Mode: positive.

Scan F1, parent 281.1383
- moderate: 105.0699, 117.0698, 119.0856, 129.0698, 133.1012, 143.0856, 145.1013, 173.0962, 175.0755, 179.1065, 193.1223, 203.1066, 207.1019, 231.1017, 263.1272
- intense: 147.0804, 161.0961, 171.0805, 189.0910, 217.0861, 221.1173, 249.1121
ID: Ion formula C15H21O5+; adduct and structure open. Confidence 1.00. Eluted at 402 s.
Annotated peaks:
  105.0699 C8H9+ loss of C7H12O5
  117.0698 C9H9+ loss of C6H12O5
  119.0856 C9H11+ loss of C6H10O5
  129.0698 C10H9+ loss of C5H12O5
  133.1012 C10H13+ loss of C5H8O5
  143.0856 C11H11+ loss of C4H10O5
  145.1013 C11H13+ loss of C4H8O5
  147.0804 C10H11O+ loss of C5H10O4
  161.0961 C11H13O+ loss of C4H8O4
  171.0805 C12H11O+ loss of C3H10O4
  173.0962 C12H13O+ loss of C3H8O4
  175.0755 C11H11O2+ loss of C4H10O3
  179.1065 C11H15O2+ loss of C4H6O3
  189.0910 C12H13O2+ loss of C3H8O3
  193.1223 C12H17O2+ loss of C3H4O3
  203.1066 C13H15O2+ loss of C2H6O3
  207.1019 C12H15O3+ loss of C3H6O2
  217.0861 C13H13O3+ loss of C2H8O2
  221.1173 C13H17O3+ loss of C2H4O2
  231.1017 C14H15O3+ loss of CH6O2
  249.1121 C14H17O4+ loss of CH4O
  263.1272 C15H19O4+ loss of H2O

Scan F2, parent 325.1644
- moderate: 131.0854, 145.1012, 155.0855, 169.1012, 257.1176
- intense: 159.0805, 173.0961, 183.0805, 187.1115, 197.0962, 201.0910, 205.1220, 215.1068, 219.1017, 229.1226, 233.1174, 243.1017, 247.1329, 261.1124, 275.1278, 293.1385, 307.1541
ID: Ion C17H25O6+, likely [M+H]+ of C17H24O6; structure open. Confidence 0.91. Eluted at 404 s.
Annotated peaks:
  131.0854 C10H11+ loss of C7H14O6
  145.1012 C11H13+ loss of C6H12O6
  155.0855 C12H11+ loss of C5H14O6
  159.0805 C11H11O+ loss of C6H14O5
  169.1012 C13H13+ loss of C4H12O6
  173.0961 C12H13O+ loss of C5H12O5
  187.1115 C13H15O+ loss of C4H10O5
  197.0962 C14H13O+ loss of C3H12O5
  205.1220 C13H17O2+ loss of C4H8O4
  215.1068 C14H15O2+ loss of C3H10O4
  219.1017 C13H15O3+ loss of C4H10O3
  229.1226 C15H17O2+ loss of C2H8O4
  233.1174 C14H17O3+ loss of C3H8O3
  243.1017 C15H15O3+ loss of C2H10O3
  247.1329 C15H19O3+ loss of C2H6O3
  257.1176 C16H17O3+ loss of CH8O3
  261.1124 C15H17O4+ loss of C2H8O2
  275.1278 C16H19O4+ loss of CH6O2
  293.1385 C16H21O5+ loss of CH4O
  307.1541 C17H23O5+ loss of H2O

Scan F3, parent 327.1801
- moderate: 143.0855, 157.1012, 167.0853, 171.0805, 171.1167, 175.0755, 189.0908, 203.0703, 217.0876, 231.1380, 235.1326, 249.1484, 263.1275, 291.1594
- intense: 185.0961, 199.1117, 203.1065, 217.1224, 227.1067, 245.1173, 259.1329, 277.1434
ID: Ion formula C17H27O6+; adduct and structure open. Confidence 1.00. Eluted at 402 s.
Annotated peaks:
  143.0855 C11H11+ loss of C6H16O6
  157.1012 C12H13+ loss of C5H14O6
  167.0853 C13H11+ loss of C4H16O6
  171.0805 C12H11O+ loss of C5H16O5
  171.1167 C13H15+ loss of C4H12O6
  175.0755 C11H11O2+ loss of C6H16O4
  199.1117 C14H15O+ loss of C3H12O5
  217.1224 C14H17O2+ loss of C3H10O4
  227.1067 C15H15O2+ loss of C2H12O4
  231.1380 C15H19O2+ loss of C2H8O4
  235.1326 C14H19O3+ loss of C3H8O3
  245.1173 C15H17O3+ loss of C2H10O3
  249.1484 C15H21O3+ loss of C2H6O3
  259.1329 C16H19O3+ loss of CH8O3
  263.1275 C15H19O4+ loss of C2H8O2
  277.1434 C16H21O4+ loss of CH6O2
  291.1594 C17H23O4+ loss of 2 H2O

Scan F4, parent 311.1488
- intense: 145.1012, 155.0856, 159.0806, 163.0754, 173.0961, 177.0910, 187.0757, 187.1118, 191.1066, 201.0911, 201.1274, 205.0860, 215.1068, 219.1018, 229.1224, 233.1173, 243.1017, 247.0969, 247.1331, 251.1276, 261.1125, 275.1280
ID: Ion formula C16H23O6+; adduct and structure open. Confidence 1.00. Eluted at 405 s.
Annotated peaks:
  145.1012 C11H13+ loss of C5H10O6
  155.0856 C12H11+ loss of C4H12O6
  159.0806 C11H11O+ loss of C5H12O5
  163.0754 C10H11O2+ loss of C6H12O4
  173.0961 C12H13O+ loss of C4H10O5
  177.0910 C11H13O2+ loss of C5H10O4
  187.1118 C13H15O+ loss of C3H8O5
  191.1066 C12H15O2+ loss of C4H8O4
  201.0911 C13H13O2+ loss of C3H10O4
  201.1274 C14H17O+ loss of C2H6O5
  205.0860 C12H13O3+ loss of C4H10O3
  215.1068 C14H15O2+ loss of C2H8O4
  219.1018 C13H15O3+ loss of C3H8O3
  229.1224 C15H17O2+ loss of CH6O4
  233.1173 C14H17O3+ loss of C2H6O3
  243.1017 C15H15O3+ loss of CH8O3
  247.0969 C14H15O4+ loss of C2H8O2
  247.1331 C15H19O3+ loss of CH2O2 + H2O
  251.1276 C14H19O4+ loss of C2H4O2
  261.1125 C15H17O4+ loss of CH6O2
  275.1280 C16H19O4+ loss of 2 H2O

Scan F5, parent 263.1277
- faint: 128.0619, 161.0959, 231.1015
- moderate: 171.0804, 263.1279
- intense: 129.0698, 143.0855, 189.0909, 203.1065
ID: Ion formula C15H19O4+; adduct and structure open. Confidence 1.00. Eluted at 412 s.
Annotated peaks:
  129.0698 C10H9+ loss of C5H10O4
  143.0855 C11H11+ loss of C4H8O4
  171.0804 C12H11O+ loss of C3H8O3
  189.0909 C12H13O2+ loss of C3H6O2
  203.1065 C13H15O2+ loss of C2H4O2
  263.1279 C15H19O4+ (precursor)

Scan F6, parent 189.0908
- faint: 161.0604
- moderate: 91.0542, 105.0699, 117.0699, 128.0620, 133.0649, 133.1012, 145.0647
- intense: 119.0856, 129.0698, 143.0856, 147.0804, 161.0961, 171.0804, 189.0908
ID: Ion formula C12H13O2+; adduct and structure open. Confidence 1.00. Eluted at 412 s.
Annotated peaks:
  91.0542 C7H7+ loss of C5H6O2
  105.0699 C8H9+ loss of C4H4O2
  117.0699 C9H9+ loss of C3H4O2
  119.0856 C9H11+ loss of C3H2O2
  128.0620 C10H8+•
  129.0698 C10H9+ loss of C2H4O2
  133.0649 C9H9O+ loss of C3H4O
  133.1012 C10H13+ loss of C2O2
  143.0856 C11H11+ loss of CH2O2
  145.0647 C10H9O+ loss of C2H4O
  147.0804 C10H11O+ loss of C2H2O
  161.0961 C11H13O+ loss of CO
  171.0804 C12H11O+ loss of H2O
  189.0908 C12H13O2+ (precursor)

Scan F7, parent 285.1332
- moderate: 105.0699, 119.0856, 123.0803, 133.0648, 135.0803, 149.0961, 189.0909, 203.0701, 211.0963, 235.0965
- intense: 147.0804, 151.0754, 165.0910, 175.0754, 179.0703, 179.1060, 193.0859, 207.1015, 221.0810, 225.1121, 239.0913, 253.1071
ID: Ion C14H21O6+, likely [M+H]+ of C14H20O6; structure open. Confidence 0.99. Eluted at 405 s.
Annotated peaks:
  105.0699 C8H9+ loss of C6H12O6
  119.0856 C9H11+ loss of C5H10O6
  123.0803 C8H11O+ loss of C6H10O5
  133.0648 C9H9O+ loss of C5H12O5
  135.0803 C9H11O+ loss of C5H10O5
  147.0804 C10H11O+ loss of C4H10O5
  149.0961 C10H13O+ loss of C4H8O5
  151.0754 C9H11O2+ loss of C5H10O4
  165.0910 C10H13O2+ loss of C4H8O4
  175.0754 C11H11O2+ loss of C3H10O4
  179.0703 C10H11O3+ loss of C4H10O3
  179.1060 C11H15O2+ loss of C3H6O4
  189.0909 C12H13O2+ loss of C2H8O4
  193.0859 C11H13O3+ loss of C3H8O3
  203.0701 C12H11O3+ loss of C2H10O3
  207.1015 C12H15O3+ loss of C2H6O3
  211.0963 C11H15O4+ loss of C3H6O2
  221.0810 C12H13O4+ loss of C2H8O2
  225.1121 C12H17O4+ loss of C2H4O2
  235.0965 C13H15O4+ loss of CH6O2
  239.0913 C12H15O5+ loss of C2H6O
  253.1071 C13H17O5+ loss of CH4O

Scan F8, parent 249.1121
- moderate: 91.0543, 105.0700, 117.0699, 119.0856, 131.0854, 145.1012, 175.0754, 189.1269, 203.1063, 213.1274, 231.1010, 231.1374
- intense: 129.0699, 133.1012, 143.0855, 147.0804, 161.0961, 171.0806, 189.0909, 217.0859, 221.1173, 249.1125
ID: Ion formula C14H17O4+; adduct and structure open. Confidence 1.00. Eluted at 403 s.
Annotated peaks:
  91.0543 C7H7+ loss of C7H10O4
  105.0700 C8H9+ loss of C6H8O4
  117.0699 C9H9+ loss of C5H8O4
  119.0856 C9H11+ loss of C5H6O4
  129.0699 C10H9+ loss of C4H8O4
  131.0854 C10H11+ loss of C4H6O4
  133.1012 C10H13+ loss of C4H4O4
  143.0855 C11H11+ loss of C3H6O4
  145.1012 C11H13+ loss of C3H4O4
  147.0804 C10H11O+ loss of C4H6O3
  161.0961 C11H13O+ loss of C3H4O3
  171.0806 C12H11O+ loss of C2H6O3
  175.0754 C11H11O2+ loss of C3H6O2
  189.0909 C12H13O2+ loss of C2H4O2
  203.1063 C13H15O2+ loss of CH2O2
  217.0859 C13H13O3+ loss of CH4O
  221.1173 C13H17O3+ loss of CO
  231.1010 C14H15O3+ loss of H2O
  249.1125 C14H17O4+ (precursor)

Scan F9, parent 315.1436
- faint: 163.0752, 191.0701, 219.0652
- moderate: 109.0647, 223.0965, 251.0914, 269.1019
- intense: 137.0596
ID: Ion C15H23O7+, likely [M+H]+ of C15H22O7; structure open. Confidence 0.74. Eluted at 413 s.
Annotated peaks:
  109.0647 C7H9O+
  137.0596 C8H9O2+ loss of C7H14O5
  219.0652 C12H11O4+ loss of C3H12O3
  223.0965 C12H15O4+ loss of C3H8O3
  251.0914 C13H15O5+ loss of C2H8O2
  269.1019 C13H17O6+ loss of C2H6O

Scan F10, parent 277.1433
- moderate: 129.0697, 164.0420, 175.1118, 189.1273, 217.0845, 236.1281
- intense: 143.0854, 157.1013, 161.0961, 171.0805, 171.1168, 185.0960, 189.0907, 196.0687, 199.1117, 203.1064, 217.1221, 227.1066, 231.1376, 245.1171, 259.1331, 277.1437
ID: Ion formula C16H21O4+; adduct and structure open. Confidence 1.00. Eluted at 404 s.
Annotated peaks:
  129.0697 C10H9+ loss of C6H12O4
  143.0854 C11H11+ loss of C5H10O4
  157.1013 C12H13+ loss of C4H8O4
  161.0961 C11H13O+ loss of C5H8O3
  171.0805 C12H11O+ loss of C4H10O3
  171.1168 C13H15+ loss of C3H6O4
  175.1118 C12H15O+ loss of C4H6O3
  185.0960 C13H13O+ loss of C3H8O3
  189.0907 C12H13O2+ loss of C4H8O2
  189.1273 C13H17O+ loss of C3H4O3
  199.1117 C14H15O+ loss of C2H6O3
  203.1064 C13H15O2+ loss of C3H6O2
  217.1221 C14H17O2+ loss of C2H4O2
  227.1066 C15H15O2+ loss of CH6O2
  231.1376 C15H19O2+ loss of CH2O2
  245.1171 C15H17O3+ loss of CH4O
  259.1331 C16H19O3+ loss of H2O
  277.1437 C16H21O4+ (precursor)

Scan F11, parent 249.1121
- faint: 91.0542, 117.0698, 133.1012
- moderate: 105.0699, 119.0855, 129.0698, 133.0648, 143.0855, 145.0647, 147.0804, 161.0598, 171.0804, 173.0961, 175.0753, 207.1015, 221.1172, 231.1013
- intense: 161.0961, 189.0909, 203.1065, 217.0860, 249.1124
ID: Ion formula C14H17O4+; adduct and structure open. Confidence 1.00. Eluted at 409 s.
Annotated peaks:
  91.0542 C7H7+ loss of C7H10O4
  105.0699 C8H9+ loss of C6H8O4
  117.0698 C9H9+ loss of C5H8O4
  119.0855 C9H11+ loss of C5H6O4
  129.0698 C10H9+ loss of C4H8O4
  133.0648 C9H9O+ loss of C5H8O3
  133.1012 C10H13+ loss of C4H4O4
  143.0855 C11H11+ loss of C3H6O4
  145.0647 C10H9O+ loss of C4H8O3
  147.0804 C10H11O+ loss of C4H6O3
  161.0598 C10H9O2+ loss of C4H8O2
  161.0961 C11H13O+ loss of C3H4O3
  171.0804 C12H11O+ loss of C2H6O3
  173.0961 C12H13O+ loss of C2H4O3
  175.0753 C11H11O2+ loss of C3H6O2
  189.0909 C12H13O2+ loss of C2H4O2
  203.1065 C13H15O2+ loss of CH2O2
  207.1015 C12H15O3+ loss of C2H2O
  217.0860 C13H13O3+ loss of CH4O
  221.1172 C13H17O3+ loss of CO
  231.1013 C14H15O3+ loss of H2O
  249.1124 C14H17O4+ (precursor)

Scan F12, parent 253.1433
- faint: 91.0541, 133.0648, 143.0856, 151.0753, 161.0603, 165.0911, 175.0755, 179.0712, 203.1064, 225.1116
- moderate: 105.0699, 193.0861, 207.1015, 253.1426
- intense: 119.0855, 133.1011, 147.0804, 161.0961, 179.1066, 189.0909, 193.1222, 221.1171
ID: Ion formula C14H21O4+; adduct and structure open. Confidence 1.00. Eluted at 408 s.
Annotated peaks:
  91.0541 C7H7+ loss of C7H14O4
  105.0699 C8H9+ loss of C6H12O4
  119.0855 C9H11+ loss of C5H10O4
  133.1011 C10H13+ loss of C4H8O4
  147.0804 C10H11O+ loss of C4H10O3
  161.0961 C11H13O+ loss of C3H8O3
  165.0911 C10H13O2+ loss of C4H8O2
  175.0755 C11H11O2+ loss of C3H10O2
  179.0712 C10H11O3+ loss of C4H10O
  179.1066 C11H15O2+ loss of C3H6O2
  189.0909 C12H13O2+ loss of C2H8O2
  193.0861 C11H13O3+ loss of C3H8O
  193.1222 C12H17O2+ loss of C2H4O2
  203.1064 C13H15O2+ loss of CH6O2
  207.1015 C12H15O3+ loss of C2H6O
  221.1171 C13H17O3+ loss of CH4O
  253.1426 C14H21O4+ (precursor)

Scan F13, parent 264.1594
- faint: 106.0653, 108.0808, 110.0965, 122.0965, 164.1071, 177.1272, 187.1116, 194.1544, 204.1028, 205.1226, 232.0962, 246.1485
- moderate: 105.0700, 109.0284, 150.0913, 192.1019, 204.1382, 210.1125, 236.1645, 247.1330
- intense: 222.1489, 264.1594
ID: Ion formula C15H22NO3+; adduct and structure open. Confidence 1.00. Eluted at 403 s.
Annotated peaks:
  105.0700 C8H9+ loss of C7H13NO3
  106.0653 C7H8N+ loss of C8H14O3
  108.0808 C7H10N+ loss of C8H12O3
  109.0284 C6H5O2+ loss of C9H17NO
  110.0965 C7H12N+ loss of C8H10O3
  122.0965 C8H12N+ loss of C7H10O3
  150.0913 C9H12NO+ loss of C6H10O2
  164.1071 C10H14NO+ loss of C5H8O2
  177.1272 C12H17O+ loss of C3H5NO2
  187.1116 C13H15O+ loss of C2H7NO2
  192.1019 C11H14NO2+ loss of C4H8O
  194.1544 C12H20NO+ loss of C3H2O2
  204.1028 C12H14NO2+ loss of C3H8O
  204.1382 C13H18NO+ loss of C2H4O2
  205.1226 C13H17O2+ loss of C2H5NO
  210.1125 C11H16NO3+ loss of C4H6
  222.1489 C13H20NO2+ loss of C2H2O
  236.1645 C14H22NO2+ loss of CO
  246.1485 C15H20NO2+ loss of H2O
  247.1330 C15H19O3+ loss of NH3
  264.1594 C15H22NO3+ (precursor)

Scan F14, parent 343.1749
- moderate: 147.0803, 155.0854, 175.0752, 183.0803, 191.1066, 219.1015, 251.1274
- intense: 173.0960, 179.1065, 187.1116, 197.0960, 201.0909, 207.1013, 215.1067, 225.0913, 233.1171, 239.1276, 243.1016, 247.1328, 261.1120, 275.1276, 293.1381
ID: Ion C17H27O7+, likely [M+H]+ of C17H26O7; structure open. Confidence 0.97. Eluted at 411 s.
Annotated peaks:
  147.0803 C10H11O+ loss of C7H16O6
  155.0854 C12H11+ loss of C5H16O7
  173.0960 C12H13O+ loss of C5H14O6
  175.0752 C11H11O2+ loss of C6H16O5
  179.1065 C11H15O2+ loss of C6H12O5
  183.0803 C13H11O+ loss of C4H16O6
  187.1116 C13H15O+ loss of C4H12O6
  191.1066 C12H15O2+ loss of C5H12O5
  197.0960 C14H13O+ loss of C3H14O6
  207.1013 C12H15O3+ loss of C5H12O4
  215.1067 C14H15O2+ loss of C3H12O5
  225.0913 C15H13O2+ loss of C2H14O5
  233.1171 C14H17O3+ loss of C3H10O4
  239.1276 C13H19O4+ loss of C4H8O3
  243.1016 C15H15O3+ loss of C2H12O4
  247.1328 C15H19O3+ loss of C2H8O4
  251.1274 C14H19O4+ loss of C3H8O3
  261.1120 C15H17O4+ loss of C2H10O3
  275.1276 C16H19O4+ loss of CH8O3
  293.1381 C16H21O5+ loss of CH6O2

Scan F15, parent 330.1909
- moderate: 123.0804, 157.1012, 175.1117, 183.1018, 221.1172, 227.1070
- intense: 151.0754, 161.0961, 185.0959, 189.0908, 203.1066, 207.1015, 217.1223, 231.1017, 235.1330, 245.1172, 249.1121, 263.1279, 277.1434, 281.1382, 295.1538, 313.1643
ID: Ion C16H28NO6+, likely [M+NH4]+ of C16H24O6; structure open. Confidence 0.96. Eluted at 404 s.
Annotated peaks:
  123.0804 C8H11O+
  151.0754 C9H11O2+ loss of C7H17NO4
  157.1012 C12H13+ loss of C4H15NO6
  161.0961 C11H13O+ loss of C5H15NO5
  175.1117 C12H15O+ loss of C4H13NO5
  183.1018 C10H15O3+ loss of C6H13NO3
  185.0959 C13H13O+ loss of C3H15NO5
  203.1066 C13H15O2+ loss of C3H13NO4
  217.1223 C14H17O2+ loss of C2H11NO4
  221.1172 C13H17O3+ loss of C3H11NO3
  227.1070 C15H15O2+ loss of CH13NO4
  231.1017 C14H15O3+ loss of C2H13NO3
  235.1330 C14H19O3+ loss of C2H9NO3
  245.1172 C15H17O3+ loss of CH11NO3
  249.1121 C14H17O4+ loss of C2H11NO2
  263.1279 C15H19O4+ loss of CH9NO2
  277.1434 C16H21O4+ loss of 2 H2O + NH3
  281.1382 C15H21O5+ loss of CH7NO
  295.1538 C16H23O5+ loss of H2O + NH3
  313.1643 C16H25O6+ loss of NH3

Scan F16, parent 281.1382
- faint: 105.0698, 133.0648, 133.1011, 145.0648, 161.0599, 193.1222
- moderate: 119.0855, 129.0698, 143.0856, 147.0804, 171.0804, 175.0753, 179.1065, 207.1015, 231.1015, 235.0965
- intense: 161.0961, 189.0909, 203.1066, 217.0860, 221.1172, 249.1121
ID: Ion formula C15H21O5+; adduct and structure open. Confidence 1.00. Eluted at 408 s.
Annotated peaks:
  105.0698 C8H9+ loss of C7H12O5
  119.0855 C9H11+ loss of C6H10O5
  129.0698 C10H9+ loss of C5H12O5
  133.1011 C10H13+ loss of C5H8O5
  143.0856 C11H11+ loss of C4H10O5
  145.0648 C10H9O+ loss of C5H12O4
  147.0804 C10H11O+ loss of C5H10O4
  161.0961 C11H13O+ loss of C4H8O4
  171.0804 C12H11O+ loss of C3H10O4
  175.0753 C11H11O2+ loss of C4H10O3
  179.1065 C11H15O2+ loss of C4H6O3
  189.0909 C12H13O2+ loss of C3H8O3
  203.1066 C13H15O2+ loss of C2H6O3
  207.1015 C12H15O3+ loss of C3H6O2
  217.0860 C13H13O3+ loss of C2H8O2
  221.1172 C13H17O3+ loss of C2H4O2
  231.1015 C14H15O3+ loss of CH6O2
  235.0965 C13H15O4+ loss of C2H6O
  249.1121 C14H17O4+ loss of CH4O

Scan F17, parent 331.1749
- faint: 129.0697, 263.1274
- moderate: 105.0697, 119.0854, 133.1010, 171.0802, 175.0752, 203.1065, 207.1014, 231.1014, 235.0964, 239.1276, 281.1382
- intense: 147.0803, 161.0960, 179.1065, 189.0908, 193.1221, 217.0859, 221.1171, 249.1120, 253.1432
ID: Ion C16H27O7+, likely [M+H]+ of C16H26O7; structure open. Confidence 0.95. Eluted at 410 s.
Annotated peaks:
  105.0697 C8H9+
  119.0854 C9H11+
  129.0697 C10H9+
  133.1010 C10H13+ loss of C6H14O7
  147.0803 C10H11O+ loss of C6H16O6
  161.0960 C11H13O+ loss of C5H14O6
  171.0802 C12H11O+ loss of C4H16O6
  175.0752 C11H11O2+ loss of C5H16O5
  179.1065 C11H15O2+ loss of C5H12O5
  193.1221 C12H17O2+ loss of C4H10O5
  203.1065 C13H15O2+ loss of C3H12O5
  217.0859 C13H13O3+ loss of C3H14O4
  221.1171 C13H17O3+ loss of C3H10O4
  231.1014 C14H15O3+ loss of C2H12O4
  235.0964 C13H15O4+ loss of C3H12O3
  239.1276 C13H19O4+ loss of C3H8O3
  249.1120 C14H17O4+ loss of C2H10O3
  253.1432 C14H21O4+ loss of C2H6O3
  263.1274 C15H19O4+ loss of CH8O3
  281.1382 C15H21O5+ loss of CH6O2

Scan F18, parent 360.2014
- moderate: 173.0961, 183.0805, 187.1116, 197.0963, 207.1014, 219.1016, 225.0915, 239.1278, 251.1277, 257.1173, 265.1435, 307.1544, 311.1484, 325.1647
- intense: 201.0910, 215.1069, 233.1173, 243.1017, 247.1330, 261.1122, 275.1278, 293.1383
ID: Ion C17H30NO7+, likely [M+NH4]+ of C17H26O7; structure open. Confidence 0.99. Eluted at 409 s.
Annotated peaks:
  173.0961 C12H13O+ loss of C5H17NO6
  183.0805 C13H11O+ loss of C4H19NO6
  187.1116 C13H15O+ loss of C4H15NO6
  197.0963 C14H13O+ loss of C3H17NO6
  215.1069 C14H15O2+ loss of C3H15NO5
  233.1173 C14H17O3+ loss of C3H13NO4
  239.1278 C13H19O4+ loss of C4H11NO3
  243.1017 C15H15O3+ loss of C2H15NO4
  247.1330 C15H19O3+ loss of C2H11NO4
  251.1277 C14H19O4+ loss of C3H11NO3
  257.1173 C16H17O3+ loss of CH13NO4
  261.1122 C15H17O4+ loss of C2H13NO3
  265.1435 C15H21O4+ loss of C2H9NO3
  275.1278 C16H19O4+ loss of CH11NO3
  293.1383 C16H21O5+ loss of CH9NO2
  307.1544 C17H23O5+ loss of 2 H2O + NH3
  311.1484 C16H23O6+ loss of CH7NO
  325.1647 C17H25O6+ loss of H2O + NH3

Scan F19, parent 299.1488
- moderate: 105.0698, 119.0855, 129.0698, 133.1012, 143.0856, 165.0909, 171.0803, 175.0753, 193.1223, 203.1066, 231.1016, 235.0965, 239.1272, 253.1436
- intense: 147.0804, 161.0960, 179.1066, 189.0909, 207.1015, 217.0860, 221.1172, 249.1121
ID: Ion formula C15H23O6+; adduct and structure open. Confidence 1.00. Eluted at 408 s.
Annotated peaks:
  105.0698 C8H9+ loss of C7H14O6
  119.0855 C9H11+ loss of C6H12O6
  129.0698 C10H9+ loss of C5H14O6
  133.1012 C10H13+ loss of C5H10O6
  143.0856 C11H11+ loss of C4H12O6
  147.0804 C10H11O+ loss of C5H12O5
  161.0960 C11H13O+ loss of C4H10O5
  165.0909 C10H13O2+ loss of C5H10O4
  171.0803 C12H11O+ loss of C3H12O5
  179.1066 C11H15O2+ loss of C4H8O4
  189.0909 C12H13O2+ loss of C3H10O4
  193.1223 C12H17O2+ loss of C3H6O4
  203.1066 C13H15O2+ loss of C2H8O4
  207.1015 C12H15O3+ loss of C3H8O3
  217.0860 C13H13O3+ loss of C2H10O3
  221.1172 C13H17O3+ loss of C2H6O3
  231.1016 C14H15O3+ loss of CH8O3
  235.0965 C13H15O4+ loss of C2H8O2
  239.1272 C13H19O4+ loss of C2H4O2
  249.1121 C14H17O4+ loss of CH6O2
  253.1436 C14H21O4+ loss of CH2O2

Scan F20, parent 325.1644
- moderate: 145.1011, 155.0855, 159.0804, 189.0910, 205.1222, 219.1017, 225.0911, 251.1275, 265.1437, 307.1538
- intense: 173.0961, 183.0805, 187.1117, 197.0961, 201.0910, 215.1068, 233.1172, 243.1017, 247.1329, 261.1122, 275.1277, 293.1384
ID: Ion formula C17H25O6+; adduct and structure open. Confidence 1.00. Eluted at 410 s.
Annotated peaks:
  145.1011 C11H13+ loss of C6H12O6
  155.0855 C12H11+ loss of C5H14O6
  159.0804 C11H11O+ loss of C6H14O5
  173.0961 C12H13O+ loss of C5H12O5
  187.1117 C13H15O+ loss of C4H10O5
  189.0910 C12H13O2+ loss of C5H12O4
  197.0961 C14H13O+ loss of C3H12O5
  205.1222 C13H17O2+ loss of C4H8O4
  215.1068 C14H15O2+ loss of C3H10O4
  219.1017 C13H15O3+ loss of C4H10O3
  225.0911 C15H13O2+ loss of C2H12O4
  233.1172 C14H17O3+ loss of C3H8O3
  243.1017 C15H15O3+ loss of C2H10O3
  247.1329 C15H19O3+ loss of C2H6O3
  251.1275 C14H19O4+ loss of C3H6O2
  261.1122 C15H17O4+ loss of C2H8O2
  265.1437 C15H21O4+ loss of C2H4O2
  275.1277 C16H19O4+ loss of CH6O2
  293.1384 C16H21O5+ loss of CH4O
  307.1538 C17H23O5+ loss of H2O

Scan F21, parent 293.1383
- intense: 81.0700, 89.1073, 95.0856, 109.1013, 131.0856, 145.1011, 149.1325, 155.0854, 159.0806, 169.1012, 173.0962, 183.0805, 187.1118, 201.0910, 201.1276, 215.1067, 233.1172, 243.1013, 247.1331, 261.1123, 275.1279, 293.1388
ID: Ion formula C16H21O5+; adduct and structure open. Confidence 1.00. Eluted at 407 s.
Annotated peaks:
  81.0700 C6H9+
  95.0856 C7H11+ loss of C9H10O5
  109.1013 C8H13+ loss of C8H8O5
  131.0856 C10H11+ loss of C6H10O5
  145.1011 C11H13+ loss of C5H8O5
  149.1325 C11H17+ loss of C5H4O5
  155.0854 C12H11+ loss of C4H10O5
  159.0806 C11H11O+ loss of C5H10O4
  169.1012 C13H13+ loss of C3H8O5
  173.0962 C12H13O+ loss of C4H8O4
  183.0805 C13H11O+ loss of C3H10O4
  187.1118 C13H15O+ loss of C3H6O4
  201.0910 C13H13O2+ loss of C3H8O3
  201.1276 C14H17O+ loss of C2H4O4
  215.1067 C14H15O2+ loss of C2H6O3
  233.1172 C14H17O3+ loss of C2H4O2
  243.1013 C15H15O3+ loss of CH6O2
  247.1331 C15H19O3+ loss of CH2O2
  261.1123 C15H17O4+ loss of CH4O
  275.1279 C16H19O4+ loss of H2O
  293.1388 C16H21O5+ (precursor)

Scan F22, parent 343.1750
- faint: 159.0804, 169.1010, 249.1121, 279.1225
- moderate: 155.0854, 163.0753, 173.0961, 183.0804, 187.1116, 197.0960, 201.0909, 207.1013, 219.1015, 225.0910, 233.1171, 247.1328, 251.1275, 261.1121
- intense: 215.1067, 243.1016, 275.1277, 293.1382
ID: Ion C17H27O7+, likely [M+H]+ of C17H26O7; structure open. Confidence 0.97. Eluted at 405 s.
Annotated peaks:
  155.0854 C12H11+ loss of C5H16O7
  159.0804 C11H11O+ loss of C6H16O6
  163.0753 C10H11O2+ loss of C7H16O5
  169.1010 C13H13+ loss of C4H14O7
  173.0961 C12H13O+ loss of C5H14O6
  183.0804 C13H11O+ loss of C4H16O6
  187.1116 C13H15O+ loss of C4H12O6
  197.0960 C14H13O+ loss of C3H14O6
  207.1013 C12H15O3+ loss of C5H12O4
  215.1067 C14H15O2+ loss of C3H12O5
  225.0910 C15H13O2+ loss of C2H14O5
  233.1171 C14H17O3+ loss of C3H10O4
  243.1016 C15H15O3+ loss of C2H12O4
  247.1328 C15H19O3+ loss of C2H8O4
  249.1121 C14H17O4+ loss of C3H10O3
  251.1275 C14H19O4+ loss of C3H8O3
  261.1121 C15H17O4+ loss of C2H10O3
  275.1277 C16H19O4+ loss of CH8O3
  279.1225 C15H19O5+ loss of C2H8O2
  293.1382 C16H21O5+ loss of CH6O2

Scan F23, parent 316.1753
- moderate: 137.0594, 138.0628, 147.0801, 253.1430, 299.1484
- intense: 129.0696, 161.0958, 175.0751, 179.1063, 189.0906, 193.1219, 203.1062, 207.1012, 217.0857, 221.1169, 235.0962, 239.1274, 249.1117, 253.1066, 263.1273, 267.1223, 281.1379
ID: Ion formula C15H26NO6+; adduct and structure open. Confidence 1.00. Eluted at 411 s.
Annotated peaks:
  129.0696 C10H9+ loss of C5H17NO6
  137.0594 C8H9O2+ loss of C7H17NO4
  147.0801 C10H11O+ loss of C5H15NO5
  161.0958 C11H13O+ loss of C4H13NO5
  179.1063 C11H15O2+ loss of C4H11NO4
  189.0906 C12H13O2+ loss of C3H13NO4
  193.1219 C12H17O2+ loss of C3H9NO4
  203.1062 C13H15O2+ loss of C2H11NO4
  207.1012 C12H15O3+ loss of C3H11NO3
  217.0857 C13H13O3+ loss of C2H13NO3
  221.1169 C13H17O3+ loss of C2H9NO3
  235.0962 C13H15O4+ loss of C2H11NO2
  239.1274 C13H19O4+ loss of C2H7NO2
  249.1117 C14H17O4+ loss of CH9NO2
  253.1066 C13H17O5+ loss of C2H9NO
  253.1430 C14H21O4+ loss of CH5NO2
  263.1273 C15H19O4+ loss of 2 H2O + NH3
  267.1223 C14H19O5+ loss of CH7NO
  281.1379 C15H21O5+ loss of H2O + NH3
  299.1484 C15H23O6+ loss of NH3

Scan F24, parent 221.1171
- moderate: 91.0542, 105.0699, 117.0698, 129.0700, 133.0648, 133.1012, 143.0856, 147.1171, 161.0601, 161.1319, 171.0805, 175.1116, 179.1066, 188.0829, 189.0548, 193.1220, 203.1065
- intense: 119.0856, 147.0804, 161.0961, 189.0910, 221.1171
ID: Level 3: related to the [M+H-H2O]+ ion of Methyl jasmonate, CCC=CCC1C(=O)CCC1CC(=O)OC, with +O -H2 (+13.9793 Da). That gives C13H17O3+. The scaffold is a hypothesis. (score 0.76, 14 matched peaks) Co-elutes with F19, which gives this ion as a fragment: possibly formed in the source. Eluted at 409 s.
Annotated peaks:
  91.0542 C7H7+ loss of C6H10O3
  105.0699 C8H9+ loss of C5H8O3
  119.0856 C9H11+ loss of C4H6O3
  129.0700 C10H9+ loss of C3H8O3
  133.0648 C9H9O+ loss of C4H8O2
  133.1012 C10H13+ loss of C3H4O3
  147.0804 C10H11O+ loss of C3H6O2
  147.1171 C11H15+ loss of C2H2O3
  161.0961 C11H13O+ loss of C2H4O2
  171.0805 C12H11O+ loss of CH6O2
  175.1116 C12H15O+ loss of CH2O2
  179.1066 C11H15O2+ loss of C2H2O
  189.0910 C12H13O2+ loss of CH4O
  203.1065 C13H15O2+ loss of H2O
  221.1171 C13H17O3+ (precursor)

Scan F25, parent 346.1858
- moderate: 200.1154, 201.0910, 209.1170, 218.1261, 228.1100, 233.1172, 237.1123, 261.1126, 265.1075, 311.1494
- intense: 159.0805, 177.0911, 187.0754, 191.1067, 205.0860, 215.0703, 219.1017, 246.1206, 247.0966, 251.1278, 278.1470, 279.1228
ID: Ion C16H28NO7+, likely [M+NH4]+ of C16H24O7; structure open. Confidence 0.95. Eluted at 403 s.
Annotated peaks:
  159.0805 C11H11O+ loss of C5H17NO6
  177.0911 C11H13O2+ loss of C5H15NO5
  187.0754 C12H11O2+ loss of C4H17NO5
  201.0910 C13H13O2+ loss of C3H15NO5
  209.1170 C12H17O3+ loss of C4H11NO4
  215.0703 C13H11O3+ loss of C3H17NO4
  219.1017 C13H15O3+ loss of C3H13NO4
  233.1172 C14H17O3+ loss of C2H11NO4
  237.1123 C13H17O4+ loss of C3H11NO3
  247.0966 C14H15O4+ loss of C2H13NO3
  251.1278 C14H19O4+ loss of C2H9NO3
  261.1126 C15H17O4+ loss of CH11NO3
  265.1075 C14H17O5+ loss of C2H11NO2
  279.1228 C15H19O5+ loss of CH9NO2
  311.1494 C16H23O6+ loss of H2O + NH3

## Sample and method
Source given for the study: environmental samples
Acquired on: Q Exactive
Sample: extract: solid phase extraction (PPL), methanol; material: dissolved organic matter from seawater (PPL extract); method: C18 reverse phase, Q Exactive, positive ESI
Project: Lab ETNP 2017 and 2018
